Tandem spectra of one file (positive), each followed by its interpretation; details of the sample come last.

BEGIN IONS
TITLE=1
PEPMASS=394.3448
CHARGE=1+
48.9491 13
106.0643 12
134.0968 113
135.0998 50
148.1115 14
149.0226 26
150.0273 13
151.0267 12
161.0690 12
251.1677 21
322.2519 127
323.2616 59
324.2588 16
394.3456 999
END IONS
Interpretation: Ion C28H44N+, likely [M+H]+ of C28H43N; structure open. (p = 0.91). Elutes at 10.3 min.
Assigned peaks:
  394.3456 precursor
  322.2519 C23H32N+ loss of C5H12
  148.1115 C10H14N+
  134.0968 C9H12N+
  106.0643 C7H8N+
Candidates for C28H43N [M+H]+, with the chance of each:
  DODPA, CC(C)(C)CC(C)(C)c1ccc(Nc2ccc(C(C)(C)CC(C)(C)C)cc2)cc1 0.47
  CCCCCC(C)(C)c1ccc(Nc2ccc(C(C)(C)CCCCC)cc2)cc1 0.03
  other 0.50

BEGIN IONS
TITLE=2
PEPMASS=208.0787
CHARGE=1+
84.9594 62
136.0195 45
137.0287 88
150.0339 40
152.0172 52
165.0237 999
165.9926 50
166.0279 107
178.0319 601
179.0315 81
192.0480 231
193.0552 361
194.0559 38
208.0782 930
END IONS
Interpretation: Ion C11H14NOS+, likely [M+H]+ of C11H13NOS; structure open. (p = 0.93). Elutes at 5.5 min.
Assigned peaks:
  208.0782 precursor
  192.0480 C10H10NOS+ loss of CH4
  178.0319 C9H8NOS+ loss of C2H6
  152.0172 C7H6NOS+ loss of C4H8

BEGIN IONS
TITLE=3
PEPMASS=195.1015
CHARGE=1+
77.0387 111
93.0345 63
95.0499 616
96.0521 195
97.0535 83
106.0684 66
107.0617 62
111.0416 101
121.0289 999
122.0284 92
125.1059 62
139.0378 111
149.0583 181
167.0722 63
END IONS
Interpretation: Ion C11H15O3+, likely [M+H]+ of C11H14O3; structure open. Likely class: Benzene and substituted derivatives. (p = 0.90). Elutes at 6.1 min.
Assigned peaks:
  149.0583 C9H9O2+ loss of C2H6O
  139.0378 C7H7O3+ loss of C4H8
  121.0289 C7H5O2+ loss of C4H10O
  95.0499 C6H7O+
  93.0345 C6H5O+
  77.0387 C6H5+

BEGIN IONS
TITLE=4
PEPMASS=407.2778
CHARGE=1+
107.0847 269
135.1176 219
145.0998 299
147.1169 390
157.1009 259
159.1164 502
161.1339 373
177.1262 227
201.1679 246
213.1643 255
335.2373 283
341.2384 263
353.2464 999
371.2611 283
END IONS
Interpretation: Composition C24H39O5+; not identified further. Likely class: Steroids and steroid derivatives. (p = 0.99). Elutes at 5.4 min.
Assigned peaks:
  353.2464 C24H33O2+ loss of 3 H2O
  335.2373 C24H31O+ loss of H8O4
  213.1643 C16H21+
  177.1262 C12H17O+
  159.1164 C12H15+
  157.1009 C12H13+
  147.1169 C11H15+
  145.0998 C11H13+
  135.1176 C10H15+
  107.0847 C8H11+

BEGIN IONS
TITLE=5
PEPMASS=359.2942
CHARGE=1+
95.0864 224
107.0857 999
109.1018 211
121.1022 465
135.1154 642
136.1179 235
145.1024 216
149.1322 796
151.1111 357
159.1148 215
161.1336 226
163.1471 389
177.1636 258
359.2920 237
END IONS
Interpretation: Composition C24H39O2+; not identified further. Likely class: Steroids and steroid derivatives. (p = 1.00). Elutes at 7.3 min.
Assigned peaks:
  359.2920 precursor
  177.1636 C13H21+
  163.1471 C12H19+
  151.1111 C10H15O+
  149.1322 C11H17+
  135.1154 C10H15+
  121.1022 C9H13+
  109.1018 C8H13+
  107.0857 C8H11+
  95.0864 C7H11+

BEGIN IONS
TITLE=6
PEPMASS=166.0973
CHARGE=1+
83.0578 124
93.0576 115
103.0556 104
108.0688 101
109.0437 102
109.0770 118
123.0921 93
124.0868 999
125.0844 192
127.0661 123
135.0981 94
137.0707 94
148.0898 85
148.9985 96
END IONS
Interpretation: Ion C8H12N3O+, likely [M+H]+ of C8H11N3O; structure open. (p = 0.91). Elutes at 8.9 min.
Assigned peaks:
  137.0707 C7H9N2O+ loss of CH3N
  124.0868 C6H10N3+ loss of C2H2O
  123.0921 C7H11N2+ loss of HNCO
  109.0770 C6H9N2+ loss of C2H3NO
Candidates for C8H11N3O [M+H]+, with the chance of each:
  CC(=O)Nc1ccc(C)c(N)n1 (in silico) 0.05
  CC(=O)Nc1nc(N)ccc1C (in silico) 0.04
  CC(=O)Nc1cc(C)cc(N)n1 (in silico) 0.04
  other 0.87

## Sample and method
Organisms in the study include: Homo sapiens, Rattus norvegicus
Instrument: maXis
Preparation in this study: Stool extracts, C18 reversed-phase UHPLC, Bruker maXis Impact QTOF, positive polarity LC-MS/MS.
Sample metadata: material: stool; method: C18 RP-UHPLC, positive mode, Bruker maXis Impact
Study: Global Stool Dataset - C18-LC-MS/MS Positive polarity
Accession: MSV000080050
